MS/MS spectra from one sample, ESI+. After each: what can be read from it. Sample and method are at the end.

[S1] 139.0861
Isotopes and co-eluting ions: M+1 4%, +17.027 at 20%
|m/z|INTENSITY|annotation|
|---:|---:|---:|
|51.9505|2||
|60.9744|2||
|68.0492|3||
|81.0444|3||
|83.0600|2||
|88.9691|2||
|93.0442|2||
|94.0645|2||
|95.0599|15|C5H7N2+ (loss of C2H4O)|
|96.0677|11||
|98.9837|2||
|110.0833|2||
|121.0391|5||
|121.0755|79|C7H9N2+ (loss of H2O)|
|123.0912|4||
|124.0990|2||
|139.0860|100|C7H11N2O+ precursor|
Result: Likely formula C7H10N2O ([M+H]+, ion C7H11N2O+). (p = 0.96). Retention 5.0 min. Energy setting: 35.

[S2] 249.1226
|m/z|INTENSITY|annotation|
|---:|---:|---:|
|55.0539|6|C4H7+|
|59.0488|7|C3H7O+|
|100.0752|12|C5H10NO+|
|101.0592|5|C5H9O2+|
|132.0437|14|C8H6NO+|
|149.0704|19|C8H9N2O+|
|191.2135|3||
|249.1225|100|C13H17N2O3+ precursor|
Result: Likely formula C13H16N2O3 ([M+H]+, ion C13H17N2O3+). (p = 0.86). Retention 5.0 min. Energy setting: 35.

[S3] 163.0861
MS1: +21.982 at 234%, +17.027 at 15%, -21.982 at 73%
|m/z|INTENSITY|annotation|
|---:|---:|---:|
|67.9820|8||
|87.8893|8||
|91.0537|19|C7H7+ (loss of C2H4N2O)|
|101.9420|6||
|110.0673|7||
|116.0482|7|C8H6N+ (loss of CH5NO)|
|117.0570|10|C8H7N+•|
|118.0646|75|C8H8N+ (loss of CH3NO)|
|122.0598|8|C7H8NO+ (loss of C2H3N)|
|131.0909|6||
|146.0594|73|C9H8NO+ (loss of NH3)|
|163.0859|100|C9H11N2O+ precursor|
Result: Composition C9H11N2O+; not identified further. (p = 0.99). Retention 5.0 min. Energy setting: 35.

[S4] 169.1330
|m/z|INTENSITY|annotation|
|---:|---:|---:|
|60.9357|7||
|63.0489|8||
|66.9962|8||
|70.0647|100|C4H8N+ (loss of C5H9NO)|
|72.0805|12|C4H10N+ (loss of C5H7NO)|
|110.0595|24|C6H8NO+ (loss of C3H9N)|
|169.1329|19|C9H17N2O+ precursor|
Result: Likely formula C9H16N2O ([M+H]+, ion C9H17N2O+). (p = 0.93). Retention 5.0 min. Energy setting: 35.

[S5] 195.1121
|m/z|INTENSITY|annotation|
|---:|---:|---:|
|89.0592|100||
|95.0598|20|C5H7N2+|
|135.0911|31|C8H11N2+ (loss of C2H4O2)|
|149.1068|18|C9H13N2+ (loss of CH2O2)|
|177.1015|29|C10H13N2O+ (loss of H2O)|
|195.1121|86|C10H15N2O2+ precursor|
Result: Composition C10H15N2O2+; not identified further. (p = 0.99). Retention 5.0 min. Energy setting: 35.

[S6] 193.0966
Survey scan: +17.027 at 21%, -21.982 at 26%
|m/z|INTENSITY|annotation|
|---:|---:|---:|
|59.0488|10|C3H7O+|
|104.0490|6|C7H6N+ (loss of C3H7NO2)|
|111.9027|5||
|132.0436|11|C8H6NO+ (loss of C2H7NO)|
|149.0703|10|C8H9N2O+ (loss of C2H4O)|
|150.0542|13|C8H8NO2+ (loss of C2H5N)|
|161.0704|7|C9H9N2O+ (loss of CH4O)|
|175.0863|6|C10H11N2O+ (loss of H2O)|
|177.2000|5||
|193.0963|100|C10H13N2O2+ precursor|
Result: Composition C10H13N2O2+; not identified further. (p = 0.99). Retention 5.1 min. Energy setting: 35.

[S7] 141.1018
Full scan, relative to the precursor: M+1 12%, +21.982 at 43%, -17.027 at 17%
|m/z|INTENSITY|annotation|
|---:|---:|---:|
|56.9351|6||
|116.9716|5||
|123.0911|9|C7H11N2+ (loss of H2O)|
|124.0755|7|C7H10NO+ (loss of NH3)|
|141.1016|100|C7H13N2O+ precursor|
Result: Composition C7H13N2O+; not identified further. (p = 0.99). Retention 5.1 min. Energy setting: 35.
Structure candidates for C7H12N2O [M+H]+, most likely first: CC12CCC(=O)N1CCN2: 0.07 | 3-amino-5,6,7,7a-tetrahydro-1H-pyrrolizin-1-ol, NC1=CC(O)C2CCCN12: 0.05 | norloline, NC1C2CN3CCC(O2)C13: 0.03 | something else: 0.85

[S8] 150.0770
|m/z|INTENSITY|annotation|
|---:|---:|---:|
|92.0240|19|C4H2N3+ (loss of C2H6N2)|
|107.9763|9||
|109.0504|8|C4H5N4+ (loss of C2H3N)|
|133.0504|75|C6H5N4+ (loss of NH3)|
|150.0768|100|C6H8N5+ precursor|
Result: Likely formula C6H7N5 ([M+H]+, ion C6H8N5+). (p = 0.99). Retention 5.1 min. Energy setting: 35.
Structure candidates for C6H7N5 [M+H]+, most likely first: 2-methyl-9H-purin-6-amine, Cc1nc(N)c2nc[nH]c2n1: 0.13 | something else: 0.87

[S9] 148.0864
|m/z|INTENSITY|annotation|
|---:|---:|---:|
|52.9995|6||
|56.0304|6||
|64.9268|11||
|109.9449|7||
|133.0629|63|C7H7N3+•|
|148.0863|100|C8H10N3+ precursor|
Result: Likely formula C8H9N3 ([M+H]+, ion C8H10N3+). (p = 0.91). Retention 5.2 min. Energy setting: 35.

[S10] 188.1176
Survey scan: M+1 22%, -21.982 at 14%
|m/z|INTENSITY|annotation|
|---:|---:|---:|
|51.9598|3||
|80.0652|3||
|93.0469|3||
|125.1498|3||
|134.8653|3||
|159.0910|100|C10H11N2+ (loss of CH3N)|
|171.0910|32|C11H11N2+ (loss of NH3)|
|188.1175|7|C11H14N3+ precursor|
Result: Likely formula C11H13N3 ([M+H]+, ion C11H14N3+). (p = 0.82). Retention 5.3 min. Energy setting: 35.
Structure candidates for C11H13N3 [M+H]+, most likely first: 5-pyrrolidin-3-yl-1H-pyrrolo[2,3-b]pyridine, c1cc2cc(C3CCNC3)cnc2[nH]1: 0.08 | 2-[(3S)-pyrrolidin-3-yl]-1H-benzimidazole, c1ccc2[nH]c(C3CCNC3)nc2c1: 0.04 | 2-pyrrolidin-3-yl-1H-pyrrolo[2,3-b]pyridine, c1cnc2[nH]c(C3CCNC3)cc2c1: 0.04 | something else: 0.84

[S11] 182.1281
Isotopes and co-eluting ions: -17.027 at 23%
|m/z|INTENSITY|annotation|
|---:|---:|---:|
|54.9486|4||
|58.0762|4||
|70.0647|18|C4H8N+|
|88.9015|3||
|111.0910|3||
|123.0911|100|C7H11N2+ (loss of C2H5NO)|
|137.1064|6|C8H13N2+ (loss of CH3NO)|
|140.1175|5|C7H14N3+ (loss of C2H2O)|
|147.0851|3||
|182.1281|38|C9H16N3O+ precursor|
Result: Composition C9H16N3O+; not identified further. (p = 0.99). Retention 5.4 min. Energy setting: 35.

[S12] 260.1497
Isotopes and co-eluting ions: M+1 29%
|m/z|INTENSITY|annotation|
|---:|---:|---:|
|72.0804|54|C4H10N+|
|79.0171|9|C5H3O+|
|80.0747|9||
|97.0756|25|C5H9N2+|
|114.1020|70|C5H12N3+|
|129.0438|16|C8H5N2+|
|147.0547|100|C8H7N2O+|
|159.0547|10|C9H7N2O+|
|177.0652|12||
|200.1172|16|C12H14N3+ (loss of CH4N2O)|
|200.7934|9||
|201.1014|86|C12H13N2O+ (loss of CH5N3)|
|243.1232|85|C13H15N4O+ (loss of NH3)|
|257.8935|9||
|260.1497|98|C13H18N5O+ precursor|
Result: Likely formula C13H17N5O ([M+H]+, ion C13H18N5O+). (p = 0.99). Retention 5.5 min. Energy setting: 35.
Structure candidates for C13H17N5O [M+H]+, most likely first: 2-[4-(4-oxoquinazolin-3-yl)butyl]guanidine, NC(N)=NCCCCn1cnc2ccccc2c1=O: 0.37 | something else: 0.63

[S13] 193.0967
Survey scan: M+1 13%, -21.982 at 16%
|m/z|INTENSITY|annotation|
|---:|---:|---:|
|59.0248|2||
|59.0489|4|C3H7O+|
|62.0596|14|C2H8NO+|
|67.9837|2||
|104.0490|3|C7H6N+ (loss of C3H7NO2)|
|132.0437|36|C8H6NO+ (loss of C2H7NO)|
|149.0702|8|C8H9N2O+ (loss of C2H4O)|
|161.0700|4|C9H9N2O+ (loss of CH4O)|
|193.0964|100|C10H13N2O2+ precursor|
Result: Composition C10H13N2O2+; not identified further. (p = 0.99). Retention 5.8 min. Energy setting: 35.

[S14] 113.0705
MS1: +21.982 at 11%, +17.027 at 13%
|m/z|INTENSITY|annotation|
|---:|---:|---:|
|54.0336|4|C3H4N+ (loss of C2H5NO)|
|68.0491|13|C4H6N+ (loss of CH3NO)|
|69.0444|13|C3H5N2+ (loss of C2H4O)|
|83.0600|26|C4H7N2+ (loss of CH2O)|
|89.0904|4||
|91.0268|4||
|95.0599|100|C5H7N2+ (loss of H2O)|
|113.0704|48|C5H9N2O+ precursor|
Result: Likely formula C5H8N2O ([M+H]+, ion C5H9N2O+). (p = 0.90). Retention 5.8 min. Energy setting: 35.

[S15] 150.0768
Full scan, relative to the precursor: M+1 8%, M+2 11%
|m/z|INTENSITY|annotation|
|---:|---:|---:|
|66.9080|3||
|69.0442|3|C3H5N2+ (loss of C3H3N3)|
|96.0552|6|C4H6N3+ (loss of C2H2N2)|
|108.0426|4|C4H4N4+•|
|109.0504|7|C4H5N4+ (loss of C2H3N)|
|123.0660|10|C5H7N4+ (loss of HCN)|
|133.0504|9|C6H5N4+ (loss of NH3)|
|150.0768|100|C6H8N5+ precursor|
Result: Composition C6H8N5+; not identified further. (p = 1.00). Retention 5.9 min. Energy setting: 35.

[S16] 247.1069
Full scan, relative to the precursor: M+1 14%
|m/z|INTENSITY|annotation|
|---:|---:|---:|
|118.0854|2||
|132.0440|4|C8H6NO+|
|187.0858|97|C11H11N2O+ (loss of C2H4O2)|
|247.1067|100|C13H15N2O3+ precursor|
Result: Composition C13H15N2O3+; not identified further. (p = 0.99). Retention 6.2 min. Energy setting: 35.

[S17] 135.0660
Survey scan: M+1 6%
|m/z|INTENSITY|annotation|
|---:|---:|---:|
|80.0491|2|C5H6N+ (loss of CHN3)|
|81.0443|4|C4H5N2+ (loss of C2H2N2)|
|93.0442|13|C5H5N2+ (loss of CH2N2)|
|93.8714|1||
|107.0600|2||
|108.0021|2||
|108.0550|7|C5H6N3+ (loss of HCN)|
|118.0391|2|C6H4N3+ (loss of NH3)|
|124.8459|1||
|135.0659|100|C6H7N4+ precursor|
Result: Likely formula C6H6N4 ([M+H]+, ion C6H7N4+). (p = 0.99). Retention 6.4 min. Energy setting: 35.

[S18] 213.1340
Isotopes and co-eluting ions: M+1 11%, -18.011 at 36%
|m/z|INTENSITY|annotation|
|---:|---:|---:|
|59.0601|6|C2H7N2+|
|70.0647|100|C4H8N+|
|112.0863|18|C5H10N3+|
|213.1338|4|C9H17N4O2+ precursor|
Result: Composition C9H17N4O2+; not identified further. (p = 0.98). Retention 7.0 min. Energy setting: 35.

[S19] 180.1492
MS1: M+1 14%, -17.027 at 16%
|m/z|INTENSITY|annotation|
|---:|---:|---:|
|94.0647|8|C6H8N+ (loss of C4H10N2)|
|111.0912|13|C6H11N2+ (loss of C4H7N)|
|135.0911|15|C8H11N2+ (loss of C2H7N)|
|146.0622|8||
|163.1223|75|C10H15N2+ (loss of NH3)|
|180.1488|100|C10H18N3+ precursor|
Result: Composition C10H18N3+; not identified further. (p = 1.00). Retention 7.6 min. Energy setting: 35.

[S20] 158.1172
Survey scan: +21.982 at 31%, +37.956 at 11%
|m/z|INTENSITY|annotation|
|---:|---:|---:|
|58.0649|15|C3H8N+|
|61.9340|9||
|70.0649|13|C4H8N+ (loss of C4H8O2)|
|74.0597|8|C3H8NO+ (loss of C5H8O)|
|78.9983|8||
|101.0416|9||
|102.0545|39|C4H8NO2+ (loss of C4H8)|
|112.1118|21|C7H14N+ (loss of CH2O2)|
|117.8388|11||
|158.1169|100|C8H16NO2+ precursor|
Result: Composition C8H16NO2+; not identified further. (p = 0.99). Retention 7.8 min. Energy setting: 35.

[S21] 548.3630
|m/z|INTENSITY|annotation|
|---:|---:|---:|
|73.0281|26|C3H5O2+|
|87.0436|30|C4H7O2+|
|89.0592|100|C4H9O2+|
|133.0854|71|C6H13O3+|
|204.2552|26||
|366.7713|21||
|399.1390|22||
Result: Likely formula C24H50O12 ([M+NH4]+, ion C24H54NO12+). Class: Organooxygen compounds. (p = 0.90). Retention 7.9 min. Energy setting: 35.
Structure candidates for C24H50O12 [M+NH4]+, most likely first: OCCOCCOCCOCCOCCOCCCCOCCOCCOCCOCCOCCO (in silico): 0.09 | CCC(COCCOCCOCCO)(COCCOCCOCCO)COCCOCCOCCO: 0.07 | CCOCCOCCOCCOCCOCCOCCOCCOCCOCCOCCOCCO (in silico): 0.03 | something else: 0.81

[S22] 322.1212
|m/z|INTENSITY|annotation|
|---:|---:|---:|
|67.0413|31||
|87.9028|22||
|125.0163|100|C5H5N2S+|
|173.9783|23||
|219.0578|98|C11H11N2OS+|
|243.1112|20|C14H15N2O2+ (loss of CH5NOS)|
|268.1942|22||
|278.1309|51|C14H20N3OS+ (loss of CO2)|
Result: Best ion formula, uncertain: C15H20N3O3S+. (p = 0.78). Retention 8.4 min. Energy setting: 35.

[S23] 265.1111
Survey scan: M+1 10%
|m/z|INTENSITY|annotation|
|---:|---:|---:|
|60.9969|2||
|81.0443|13|C4H5N2+|
|112.9448|2||
|122.0708|100|C6H8N3+|
|144.0473|29|C6H10NOS+|
|158.8470|3||
|185.0835|2||
Result: Composition C12H17N4OS+; not identified further. (p = 1.00). Retention 8.7 min. Energy setting: 35.

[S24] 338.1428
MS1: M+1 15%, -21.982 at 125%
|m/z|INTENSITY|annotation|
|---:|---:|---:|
|67.0203|2||
|79.9864|2||
|101.0085|2||
|118.8640|2||
|193.0572|6|C7H10N2NaO3+|
|201.1541|2||
|258.2108|2||
|293.1208|9|C11H18N4NaO4+ (loss of CH3NO)|
|320.1315|2|C12H19N5NaO4+ (loss of H2O)|
|321.1154|9|C12H18N4NaO5+ (loss of NH3)|
|338.1425|100|C12H21N5NaO5+ precursor|
Result: Likely formula C12H21N5O5 ([M+Na]+, ion C12H21N5NaO5+). (p = 0.95). Retention 8.7 min. Energy setting: 35.
Structure candidates for C12H21N5O5 [M+Na]+, most likely first: N2-Acetyl-glutaminyl-glutamamide, CC(=O)NC(CCC(N)=O)C(=O)NC(CCC(N)=O)C(N)=O: 0.38 | something else: 0.62

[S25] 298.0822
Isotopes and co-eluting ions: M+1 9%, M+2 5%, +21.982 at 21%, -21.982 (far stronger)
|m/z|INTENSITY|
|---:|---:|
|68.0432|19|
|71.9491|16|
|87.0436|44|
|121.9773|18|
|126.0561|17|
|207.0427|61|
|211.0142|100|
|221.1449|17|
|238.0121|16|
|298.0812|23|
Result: Unknown. Retention 8.8 min. Energy setting: 35.

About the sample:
Species: Homo sapiens
Mass spectrometer: Obitrap ID-X Tribrid
This injection: method: HILIC, positive ESI, metabolomics; clinical group: deceased body donor; material: tibial bone; decomposition stage: Skeletonised; time: 219 days post-mortem
Title: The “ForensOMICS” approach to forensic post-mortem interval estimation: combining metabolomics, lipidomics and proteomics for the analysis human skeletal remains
